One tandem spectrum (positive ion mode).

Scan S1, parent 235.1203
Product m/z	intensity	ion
81.0451	0.098	C4H5N2+
82.0529	0.112
83.0606	0.146	C4H7N2+
93.0448	0.178	C5H5N2+
110.0713	1.000	C5H8N3+
111.0743	0.073
154.0733	0.063
162.1029	0.082	C9H12N3+
235.1187	0.046	precursor
Assignment: [M+H]+ of C11H14N4O2. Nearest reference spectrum Cyclo(his-pro), O=C1NC(Cc2cnc[nH]2)C(=O)N2CCCC12; the fit is partial, so an isomer is as likely. Eluted at 0.3 min.

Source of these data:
Acquired on: maXis
Setting: bioreactor
Time: 0 h
Treatment: Chenodeoxycholic acid
Study: Bile Acid Bioreactor Samples
Accession: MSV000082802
